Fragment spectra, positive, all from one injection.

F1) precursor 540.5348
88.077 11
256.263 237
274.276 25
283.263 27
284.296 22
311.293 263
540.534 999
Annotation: Composition C34H70NO3+; not identified further. Confidence 0.99. Observed at 9.2 min.
Peak formulas, by exact mass: 88.077: C4H10NO+; 256.263: C16H34NO+; 274.276: C16H36NO2+; 283.263: C18H35O2+; 284.296: C18H38NO+; 311.293: C20H39O2+; 540.534: precursor

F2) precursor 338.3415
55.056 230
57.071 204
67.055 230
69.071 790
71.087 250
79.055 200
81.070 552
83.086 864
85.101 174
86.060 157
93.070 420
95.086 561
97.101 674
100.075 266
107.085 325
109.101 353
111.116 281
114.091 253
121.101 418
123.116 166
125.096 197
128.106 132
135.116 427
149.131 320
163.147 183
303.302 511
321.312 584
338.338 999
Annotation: Lipid FA 22:1 amide (C22H43NO, [M+H]+), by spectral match. Double-bond position and branching are not determined. Observed at 9.7 min.
Peak formulas, by exact mass: 55.056: C4H7+; 57.071: C4H9+; 67.055: C5H7+; 69.071: C5H9+; 71.087: C5H11+; 79.055: C6H7+; 81.070: C6H9+; 83.086: C6H11+; 85.101: C6H13+; 86.060: C4H8NO+; 93.070: C7H9+; 95.086: C7H11+; 97.101: C7H13+; 100.075: C5H10NO+; 107.085: C8H11+; 109.101: C8H13+; 111.116: C8H15+; 114.091: C6H12NO+; 121.101: C9H13+; 123.116: C9H15+; 125.096: C8H13O+; 128.106: C7H14NO+; 135.116: C10H15+; 149.131: C11H17+; 163.147: C12H19+; 338.338: precursor

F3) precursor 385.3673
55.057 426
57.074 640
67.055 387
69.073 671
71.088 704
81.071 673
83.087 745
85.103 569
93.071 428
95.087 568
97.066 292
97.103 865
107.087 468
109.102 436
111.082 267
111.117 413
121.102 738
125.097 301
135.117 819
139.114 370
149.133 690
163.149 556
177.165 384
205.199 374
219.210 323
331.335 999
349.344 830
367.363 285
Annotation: Ion C24H49O3+, likely [M+H]+ of C24H48O3; structure open. Likely class: Fatty Acyls. Confidence 0.90. Observed at 9.5 min.
Peak formulas, by exact mass: 67.055: C5H7+; 81.071: C6H9+; 93.071: C7H9+; 95.087: C7H11+; 97.066: C6H9O+; 109.102: C8H13+; 111.082: C7H11O+; 111.117: C8H15+; 121.102: C9H13+; 125.097: C8H13O+; 135.117: C10H15+; 149.133: C11H17+; 163.149: C12H19+; 177.165: C13H21+; 331.335: C24H43+ loss of 3 H2O; 349.344: C24H45O+ loss of 2 H2O
Candidates for C24H48O3 [M+H]+, with the chance of each: 24-hydroxytetracosanoate, O=C(O)CCCCCCCCCCCCCCCCCCCCCCCO: 0.19; 8-hydroxytetracosanoic acid, CCCCCCCCCCCCCCCCC(O)CCCCCCC(=O)O: 0.04; something else: 0.77

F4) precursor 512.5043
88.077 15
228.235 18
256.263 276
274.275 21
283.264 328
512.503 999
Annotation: Composition C32H66NO3+; not identified further. Confidence 0.99. Observed at 9.0 min.
Peak formulas, by exact mass: 88.077: C4H10NO+; 256.263: C16H34NO+; 274.275: C16H36NO2+; 283.264: C18H35O2+; 512.503: precursor

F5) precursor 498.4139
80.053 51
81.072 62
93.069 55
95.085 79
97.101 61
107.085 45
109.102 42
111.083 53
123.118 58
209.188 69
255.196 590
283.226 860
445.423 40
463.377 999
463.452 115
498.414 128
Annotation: Head-group and chain ions give diacylglycerol: DG 12:1_14:1, C29H52O5, [M+NH4]+. Chain lengths come from the fragments; sn-positions and double-bond positions are open. Observed at 9.8 min.
Peak formulas, by exact mass: 93.069: C7H9+; 95.085: C7H11+; 97.101: C7H13+; 107.085: C8H11+; 109.102: C8H13+; 123.118: C9H15+; 209.188: C14H25O+; 255.196: C15H27O3+; 283.226: C17H31O3+; 463.377: C29H51O4+ loss of H2O + NH3; 498.414: precursor

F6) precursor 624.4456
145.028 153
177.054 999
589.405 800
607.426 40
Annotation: Ion C35H62NO8+, likely [M+NH4]+ of C35H58O8; structure open. Confidence 0.99. Observed at 9.2 min.
Peak formulas, by exact mass: 145.028: C9H5O2+; 177.054: C10H9O3+; 589.405: C35H57O7+ loss of H2O + NH3; 607.426: C35H59O8+ loss of NH3
Candidates for C35H58O8 [M+NH4]+, with the chance of each: COc1cc(C=CC(=O)OCC(O)COC(=O)CCCCCCCCCCCCCCCCCCCCCO)ccc1O (in silico): 0.11; COc1cc(C=CC(=O)OCCCCCCCCCCCCCCCCCCCCCC(=O)OCC(O)CO)ccc1O (in silico): 0.05; something else: 0.84

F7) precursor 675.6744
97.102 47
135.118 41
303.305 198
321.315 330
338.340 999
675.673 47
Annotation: Composition C44H87N2O2+; not identified further. Confidence 0.98. Observed at 9.7 min.
Peak formulas, by exact mass: 97.102: C7H13+; 135.118: C10H15+; 303.305: C22H39+; 321.315: C22H41O+; 338.340: C22H44NO+; 675.673: precursor

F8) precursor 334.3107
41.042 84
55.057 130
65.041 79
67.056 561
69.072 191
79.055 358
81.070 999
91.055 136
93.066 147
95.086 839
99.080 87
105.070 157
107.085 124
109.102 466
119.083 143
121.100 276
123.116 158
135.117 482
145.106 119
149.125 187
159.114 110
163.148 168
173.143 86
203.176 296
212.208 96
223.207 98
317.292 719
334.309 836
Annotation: Composition C22H40NO+; not identified further. Confidence 1.00. Observed at 9.0 min.
Peak formulas, by exact mass: 79.055: C6H7+; 81.070: C6H9+; 91.055: C7H7+; 95.086: C7H11+; 99.080: C6H11O+; 105.070: C8H9+; 107.085: C8H11+; 109.102: C8H13+; 121.100: C9H13+; 123.116: C9H15+; 135.117: C10H15+; 163.148: C12H19+; 223.207: C15H27O+; 334.309: precursor

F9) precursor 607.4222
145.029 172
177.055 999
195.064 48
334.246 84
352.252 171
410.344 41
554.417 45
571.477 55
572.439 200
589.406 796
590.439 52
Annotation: Ion C35H59O8+, likely [M+H]+ of C35H58O8; structure open. Likely class: Cinnamic acids and derivatives. Confidence 0.97. Observed at 9.1 min.
Peak formulas, by exact mass: 145.029: C9H5O2+; 177.055: C10H9O3+; 195.064: C10H11O4+; 589.406: C35H57O7+ loss of H2O
Candidates for C35H58O8 [M+H]+, with the chance of each: COc1cc(C=CC(=O)OCC(O)COC(=O)CCCCCCCCCCCCCCCCCCCCCO)ccc1O (in silico): 0.13; COc1cc(C=CC(=O)OCCCCCCCCCCCCCCCCCCCCCC(=O)OCC(O)CO)ccc1O (in silico): 0.09; something else: 0.78

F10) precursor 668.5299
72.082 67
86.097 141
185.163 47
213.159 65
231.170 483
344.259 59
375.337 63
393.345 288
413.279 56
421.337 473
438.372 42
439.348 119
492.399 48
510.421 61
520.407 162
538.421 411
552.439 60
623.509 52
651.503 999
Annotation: Ion C36H70N5O6+, likely [M+NH4]+ of C36H66N4O6; structure open. Confidence 0.98. Observed at 9.3 min.
Peak formulas, by exact mass: 72.082: C4H10N+; 86.097: C5H12N+; 213.159: C11H21N2O2+; 231.170: C11H23N2O3+; 344.259: C22H34NO2+; 413.279: C20H37N4O5+; 421.337: C20H45N4O5+; 438.372: C25H48N3O3+; 439.348: C20H47N4O6+; 492.399: C25H54N3O6+; 510.421: C24H56N5O6+; 552.439: C31H58N3O5+; 623.509: C35H67N4O5+ loss of CH3NO; 651.503: C36H67N4O6+ loss of NH3

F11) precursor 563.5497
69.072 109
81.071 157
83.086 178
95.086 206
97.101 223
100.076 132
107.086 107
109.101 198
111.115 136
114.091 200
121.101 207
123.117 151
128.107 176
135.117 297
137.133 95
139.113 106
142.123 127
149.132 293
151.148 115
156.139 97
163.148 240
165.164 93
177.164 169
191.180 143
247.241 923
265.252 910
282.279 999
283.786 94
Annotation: Composition C36H71N2O2+; not identified further. Confidence 1.00. Observed at 8.8 min.
Peak formulas, by exact mass: 81.071: C6H9+; 83.086: C6H11+; 95.086: C7H11+; 97.101: C7H13+; 100.076: C5H10NO+; 107.086: C8H11+; 109.101: C8H13+; 114.091: C6H12NO+; 121.101: C9H13+; 123.117: C9H15+; 128.107: C7H14NO+; 135.117: C10H15+; 137.133: C10H17+; 139.113: C9H15O+; 142.123: C8H16NO+; 149.132: C11H17+; 151.148: C11H19+; 156.139: C9H18NO+; 163.148: C12H19+; 165.164: C12H21+; 177.164: C13H21+; 191.180: C14H23+; 247.241: C18H31+; 265.252: C18H33O+; 282.279: C18H36NO+

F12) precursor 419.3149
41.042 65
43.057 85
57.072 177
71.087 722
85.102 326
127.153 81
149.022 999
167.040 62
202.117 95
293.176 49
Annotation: Putatively Bis(3,5,5-trimethylhexyl) phthalate (C26H42O4, [M+H]+): CC(CCOC(=O)c1ccccc1C(=O)OCCC(C)CC(C)(C)C)CC(C)(C)C The spectrum does not separate it from Maxacalcitol (C=C1C(=CC=C2CCCC3(C)C2CCC3C(C)OCCC(C)(C)O)CC(O)CC1O). Observed at 9.6 min.
Peak formulas, by exact mass: 71.087: C5H11+; 85.102: C6H13+; 149.022: C8H5O3+

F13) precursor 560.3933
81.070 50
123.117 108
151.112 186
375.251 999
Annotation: triacylglycerol; TG 30:6; C33H50O6; [M+NH4]+. Observed at 9.6 min.
Peak formulas, by exact mass: 81.070: C6H9+; 123.117: C9H15+; 151.112: C10H15O+; 375.251: C23H35O4+

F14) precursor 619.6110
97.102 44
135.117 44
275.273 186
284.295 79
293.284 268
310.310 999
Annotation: Composition C40H79N2O2+; not identified further. Confidence 0.93. Observed at 9.3 min.
Peak formulas, by exact mass: 97.102: C7H13+; 135.117: C10H15+; 275.273: C20H35+; 284.295: C18H38NO+; 293.284: C20H37O+; 310.310: C20H40NO+

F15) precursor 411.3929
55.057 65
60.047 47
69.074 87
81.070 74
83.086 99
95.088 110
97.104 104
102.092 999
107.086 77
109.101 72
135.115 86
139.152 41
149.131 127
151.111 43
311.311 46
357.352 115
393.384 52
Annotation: Composition C25H51N2O2+; not identified further. Confidence 0.96. Observed at 9.4 min.
Peak formulas, by exact mass: 81.070: C6H9+; 83.086: C6H11+; 102.092: C5H12NO+; 107.086: C8H11+; 109.101: C8H13+; 149.131: C11H17+; 151.111: C10H15O+; 393.384: C25H49N2O+ loss of H2O

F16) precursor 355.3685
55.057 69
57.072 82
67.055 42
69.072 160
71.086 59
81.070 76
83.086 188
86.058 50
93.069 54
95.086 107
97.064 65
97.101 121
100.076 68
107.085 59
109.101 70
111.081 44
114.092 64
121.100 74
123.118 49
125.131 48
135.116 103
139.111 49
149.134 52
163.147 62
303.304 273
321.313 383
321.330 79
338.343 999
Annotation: Ion formula probably C22H47N2O+. Confidence 0.81. Observed at 9.8 min.
Peak formulas, by exact mass: 67.055: C5H7+; 71.086: C5H11+; 81.070: C6H9+; 83.086: C6H11+; 93.069: C7H9+; 95.086: C7H11+; 97.064: C6H9O+; 97.101: C7H13+; 100.076: C5H10NO+; 107.085: C8H11+; 109.101: C8H13+; 111.081: C7H11O+; 114.092: C6H12NO+; 121.100: C9H13+; 123.118: C9H15+; 125.131: C9H17+; 135.116: C10H15+; 139.111: C9H15O+; 163.147: C12H19+; 321.330: C21H41N2+ loss of CH6O; 338.343: C22H44NO+ loss of NH3

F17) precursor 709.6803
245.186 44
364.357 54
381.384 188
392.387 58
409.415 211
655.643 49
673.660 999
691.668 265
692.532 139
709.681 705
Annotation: Ion C44H89N2O4+, likely [M+H]+ of C44H88N2O4; structure open. Confidence 0.90. Observed at 9.5 min.
Peak formulas, by exact mass: 245.186: C12H25N2O3+; 364.357: C24H46NO+; 381.384: C24H49N2O+; 392.387: C26H50NO+; 409.415: C26H53N2O+; 673.660: C44H85N2O2+ loss of 2 H2O; 691.668: C44H87N2O3+ loss of H2O; 709.681: precursor
Candidates for C44H88N2O4 [M+H]+, with the chance of each: CCCCCCC(O)CCCCCCCCCCC(=O)NCCCCCCCCNC(=O)CCCCCCCCCCC(O)CCCCCC (in silico): 0.13; 2-hydroxy-N-[4-(2-hydroxyicosanoylamino)butyl]icosanamide, CCCCCCCCCCCCCCCCCCC(O)C(=O)NCCCCNC(=O)C(O)CCCCCCCCCCCCCCCCCC: 0.04; CCCCCCCCC(O)CCCCCCCCCCC(=O)NCCCCCCNC(=O)CCCCCCCCCCC(O)CCCCCC (in silico): 0.03; something else: 0.80

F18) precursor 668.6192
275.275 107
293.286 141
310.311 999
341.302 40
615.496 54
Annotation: Composition C41H82NO5+; not identified further. Confidence 0.98. Observed at 9.4 min.
Peak formulas, by exact mass: 275.275: C20H35+; 293.286: C20H37O+; 310.311: C20H40NO+

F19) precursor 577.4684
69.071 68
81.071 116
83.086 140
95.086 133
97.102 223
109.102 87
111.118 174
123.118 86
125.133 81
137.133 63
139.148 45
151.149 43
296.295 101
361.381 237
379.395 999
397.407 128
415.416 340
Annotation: Level 3: C32H64O8 | [M+H]+ | CC(O)CCCCCCCCCCCCCCCCCCCCCC(O)CCOC1OC(CO)C(O)C(O)C1O or isomer Chain isomers are possible. Observed at 8.9 min.
Peak formulas, by exact mass: 95.086: C7H11+; 97.102: C7H13+; 109.102: C8H13+; 111.118: C8H15+; 123.118: C9H15+; 125.133: C9H17+; 137.133: C10H17+; 139.148: C10H19+; 151.149: C11H19+; 379.395: C26H51O+; 397.407: C26H53O2+; 415.416: C26H55O3+

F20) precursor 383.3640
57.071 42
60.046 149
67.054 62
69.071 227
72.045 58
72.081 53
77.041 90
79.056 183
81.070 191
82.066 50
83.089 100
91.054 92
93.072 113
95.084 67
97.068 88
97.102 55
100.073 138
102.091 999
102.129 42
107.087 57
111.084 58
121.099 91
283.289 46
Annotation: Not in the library, but it fragments like FA 18:1 amide of putrescine offset by +30.0106 = +CH2O. Likely C23H46N2O2, observed as [M+H]+. The scaffold is a hypothesis. Observed at 8.8 min.
Peak formulas, by exact mass: 57.071: C4H9+; 67.054: C5H7+; 69.071: C5H9+; 72.081: C4H10N+; 79.056: C6H7+; 81.070: C6H9+; 97.102: C7H13+; 102.091: C5H12NO+; 107.087: C8H11+; 121.099: C4H13N2O2+

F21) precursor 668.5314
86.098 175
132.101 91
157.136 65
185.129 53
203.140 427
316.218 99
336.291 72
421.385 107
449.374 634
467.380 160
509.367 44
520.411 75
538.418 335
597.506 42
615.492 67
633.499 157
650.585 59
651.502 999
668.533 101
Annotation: Ion C36H70N5O6+, likely [M+NH4]+ of C36H66N4O6; structure open. Likely class: Peptidomimetics. Confidence 0.90. Observed at 9.7 min.
Peak formulas, by exact mass: 86.098: C5H12N+; 132.101: C6H14NO2+; 185.129: C9H17N2O2+; 203.140: C9H19N2O3+; 336.291: C21H38NO2+; 449.374: C27H49N2O3+; 509.367: C27H49N4O5+; 538.418: C30H56N3O5+; 633.499: C36H65N4O5+ loss of H2O + NH3; 651.502: C36H67N4O6+ loss of NH3; 668.533: precursor

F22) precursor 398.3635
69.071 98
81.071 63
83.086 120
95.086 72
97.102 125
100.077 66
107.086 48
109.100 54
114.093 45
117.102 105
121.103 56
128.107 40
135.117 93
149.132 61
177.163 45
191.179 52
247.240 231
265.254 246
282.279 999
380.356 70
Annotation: Formula C24H47NO3 ([M+H]+), rings plus double bonds: 2. No structure assigned. Observed at 8.9 min.
Peak formulas, by exact mass: 81.071: C6H9+; 83.086: C6H11+; 95.086: C7H11+; 97.102: C7H13+; 100.077: C5H10NO+; 107.086: C8H11+; 109.100: C8H13+; 114.093: C6H12NO+; 128.107: C7H14NO+; 135.117: C10H15+; 149.132: C11H17+; 177.163: C13H21+; 191.179: C14H23+; 265.254: C18H33O+; 282.279: C18H36NO+; 380.356: C24H46NO2+ loss of H2O

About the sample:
Source given for the study: unidentified soil organisms
Instrument: TripleTOF 5600
Method: positive mode, TripleTOF 5600
Material: soil
Data set: Nitrogen deposition soil samples
